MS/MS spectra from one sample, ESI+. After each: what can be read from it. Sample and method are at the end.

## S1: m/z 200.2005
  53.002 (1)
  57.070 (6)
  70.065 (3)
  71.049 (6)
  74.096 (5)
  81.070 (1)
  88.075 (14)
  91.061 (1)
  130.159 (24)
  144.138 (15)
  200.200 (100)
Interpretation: Likely formula C12H25NO ([M+H]+, ion C12H26NO+). Retention 6.9 min.
Ranked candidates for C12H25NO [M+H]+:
- 0.47 N,N-dibutylbutanamide, CCCCN(CCCC)C(=O)CCC
- 0.53 none of these

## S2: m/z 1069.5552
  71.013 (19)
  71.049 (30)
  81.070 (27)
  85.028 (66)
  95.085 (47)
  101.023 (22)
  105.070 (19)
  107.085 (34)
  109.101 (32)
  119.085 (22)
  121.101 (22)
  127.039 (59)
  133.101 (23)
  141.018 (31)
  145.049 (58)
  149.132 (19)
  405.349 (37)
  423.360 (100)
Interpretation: Soyasaponin bg, CC1=C(O)C(=O)CC(OC2CC(C)(C)CC3C4=CCC5C6(C)CCC(OC7OC(C(=O)O)C(O)C(O)C7OC7OC(CO)C(O)C(O)C7OC7OC(C)C(O)C(O)C7O)C(C)(CO)C6CCC5(C)C4(C)CCC23C)O1 or a close isomer (C54H84O21, [M+H]+). Retention 6.7 min.
Ranked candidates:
- 0.22 Soyasaponin bg, CC1=C(O)C(=O)CC(OC2CC(C)(C)CC3C4=CCC5C6(C)CCC(OC7OC(C(=O)O)C(O)C(O)C7OC7OC(CO)C(O)C(O)C7OC7OC(C)C(O)C(O)C7O)C(C)(CO)C6CCC5(C)C4(C)CCC23C)O1 as [M+H]+
- 0.03 Primulic acid, CC1OC(OC2C(OC3CCC4(C)C(CCC5(C)C4CC=C4C6CC(C)(C)CCC6(CO)C(O)CC45C)C3(C)C)OC(C(=O)O)C(OC3OC(COC4OC(CO)C(O)C(O)C4O)C(O)C(O)C3O)C2O)C(O)C(O)C1O as [M+H-2H2O]+
- 0.75 none of these

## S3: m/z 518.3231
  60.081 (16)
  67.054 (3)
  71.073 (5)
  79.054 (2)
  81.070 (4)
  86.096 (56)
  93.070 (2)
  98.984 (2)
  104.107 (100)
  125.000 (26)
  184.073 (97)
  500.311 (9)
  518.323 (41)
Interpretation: Level 3: LPC 18:3 | C26H48NO7P | [M+H]+. Retention 6.9 min.

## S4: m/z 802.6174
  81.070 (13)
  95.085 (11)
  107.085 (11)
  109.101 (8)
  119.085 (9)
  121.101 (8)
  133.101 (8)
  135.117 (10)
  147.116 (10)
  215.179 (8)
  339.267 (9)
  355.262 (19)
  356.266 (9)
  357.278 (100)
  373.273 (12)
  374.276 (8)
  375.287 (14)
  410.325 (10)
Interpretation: Composition C48H84NO8+; not identified further. This ion alone may not settle the call. Retention 6.8 min.

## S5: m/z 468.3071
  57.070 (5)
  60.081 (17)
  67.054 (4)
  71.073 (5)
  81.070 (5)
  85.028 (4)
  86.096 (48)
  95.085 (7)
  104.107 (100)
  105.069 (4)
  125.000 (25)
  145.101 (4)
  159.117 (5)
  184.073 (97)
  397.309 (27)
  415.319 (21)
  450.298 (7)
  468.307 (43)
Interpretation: Main product ions: 184.073 C5H15NO4P+, 104.107 C5H14NO+, 86.096 C5H12N+. [M+H]+ of LPC 14:0, C22H46NO7P (rule-based lipid annotation). Retention 6.9 min.

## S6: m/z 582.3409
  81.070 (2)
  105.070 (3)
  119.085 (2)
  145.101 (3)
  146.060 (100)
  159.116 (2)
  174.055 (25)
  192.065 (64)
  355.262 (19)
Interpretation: Likely formula C34H47NO7 ([M+H]+, ion C34H48NO7+). Retention 6.8 min.
Ranked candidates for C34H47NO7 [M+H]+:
- 0.17 CC(CCC(=O)O)C1CCC2C3C(O)CC4CC(OC(=O)CC5C(=O)Nc6ccccc65)CCC4(C)C3CC(O)C12C (in silico)
- 0.83 none of these

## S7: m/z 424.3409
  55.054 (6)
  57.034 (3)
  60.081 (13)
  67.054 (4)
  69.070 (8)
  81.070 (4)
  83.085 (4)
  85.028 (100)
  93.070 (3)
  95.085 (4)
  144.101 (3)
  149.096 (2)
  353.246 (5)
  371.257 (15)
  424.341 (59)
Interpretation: Composition C25H46NO4+; not identified further. Retention 6.8 min.

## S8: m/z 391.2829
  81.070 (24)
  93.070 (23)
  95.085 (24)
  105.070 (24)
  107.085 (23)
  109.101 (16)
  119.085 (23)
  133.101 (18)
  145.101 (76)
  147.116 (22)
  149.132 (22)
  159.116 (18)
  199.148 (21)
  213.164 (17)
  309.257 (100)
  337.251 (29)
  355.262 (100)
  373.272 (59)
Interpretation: C24H38O4, seen as [M+H]+. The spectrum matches 12-Ketolithocholic acid, C(CC(C)C1CCC2C3CCC4CC(O)CCC4(C)C3CC(=O)C12C)C(=O)O (MSI level 2). Isomers are not excluded. Retention 6.8 min.

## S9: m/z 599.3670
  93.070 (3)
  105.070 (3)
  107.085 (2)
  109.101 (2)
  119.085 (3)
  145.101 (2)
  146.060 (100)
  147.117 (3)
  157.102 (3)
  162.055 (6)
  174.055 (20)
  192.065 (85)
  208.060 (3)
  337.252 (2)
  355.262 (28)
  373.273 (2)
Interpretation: Main product ions: 355.262 C24H35O2+, 192.065 C10H10NO3+, 174.055 C10H8NO2+, 162.055 C9H8NO2+, 146.060 C9H8NO+. Likely formula C34H47NO7 ([M+NH4]+, ion C34H51N2O7+). Retention 6.8 min.
Ranked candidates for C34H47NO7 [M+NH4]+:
- 0.15 CC(CCC(=O)O)C1CCC2C3C(O)CC4CC(OC(=O)CC5C(=O)Nc6ccccc65)CCC4(C)C3CC(O)C12C (in silico)
- 0.85 none of these

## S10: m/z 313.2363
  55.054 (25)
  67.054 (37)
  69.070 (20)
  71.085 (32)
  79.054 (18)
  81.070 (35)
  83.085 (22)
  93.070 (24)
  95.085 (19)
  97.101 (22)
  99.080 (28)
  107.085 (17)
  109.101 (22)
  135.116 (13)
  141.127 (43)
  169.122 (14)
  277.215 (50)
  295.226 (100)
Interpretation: Level 3: related to FA 18:2;O, with +O (+15.9949 Da). Formula C18H32O4, [M+H]+. The scaffold is a hypothesis. Retention 6.8 min.

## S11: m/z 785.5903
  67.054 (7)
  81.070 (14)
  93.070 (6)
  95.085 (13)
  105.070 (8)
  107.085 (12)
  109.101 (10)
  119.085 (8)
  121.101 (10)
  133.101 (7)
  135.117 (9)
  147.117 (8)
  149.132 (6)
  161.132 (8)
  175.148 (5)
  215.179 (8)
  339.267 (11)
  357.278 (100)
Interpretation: Fragments: 357.278 C24H37O2+, 81.070 C6H9+. Composition C48H81O8+; not identified further. Retention 6.9 min.
Ranked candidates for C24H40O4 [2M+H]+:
- 0.30 Deoxycholic acid, CC(CCC(=O)O)C1CCC2C3CCC4CC(O)CCC4(C)C3CC(O)C12C
- 0.04 ChenoDeoxyCholic acid, CC(CCC(=O)O)C1CCC2C3C(O)CC4CC(O)CCC4(C)C3CCC12C
- 0.66 none of these

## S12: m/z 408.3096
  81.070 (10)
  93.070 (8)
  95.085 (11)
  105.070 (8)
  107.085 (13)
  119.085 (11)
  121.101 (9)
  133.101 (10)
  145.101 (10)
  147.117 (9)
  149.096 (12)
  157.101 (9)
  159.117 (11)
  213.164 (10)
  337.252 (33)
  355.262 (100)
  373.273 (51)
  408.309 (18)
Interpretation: Composition C24H42NO4+; not identified further. Retention 6.9 min.
Ranked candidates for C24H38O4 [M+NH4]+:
- 0.37 Apocholic acid, CC(CCC(=O)O)C1CCC2=C3CCC4CC(O)CCC4(C)C3CC(O)C21C
- 0.07 7alpha-hydroxy-3-oxo-5beta-cholan-24-oate, CC(CCC(=O)O)C1CCC2C3C(O)CC4CC(=O)CCC4(C)C3CCC12C
- 0.56 none of these

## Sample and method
Organism or sample type: Mus musculus
Acquired on: Q Exactive
Study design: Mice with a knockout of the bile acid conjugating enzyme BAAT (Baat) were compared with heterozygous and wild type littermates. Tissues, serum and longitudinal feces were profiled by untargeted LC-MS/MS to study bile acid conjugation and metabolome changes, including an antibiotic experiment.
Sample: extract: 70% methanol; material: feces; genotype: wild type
Project: BAAT knockout mouse metabolome
Tags: Mouse, bile acid, BAAT
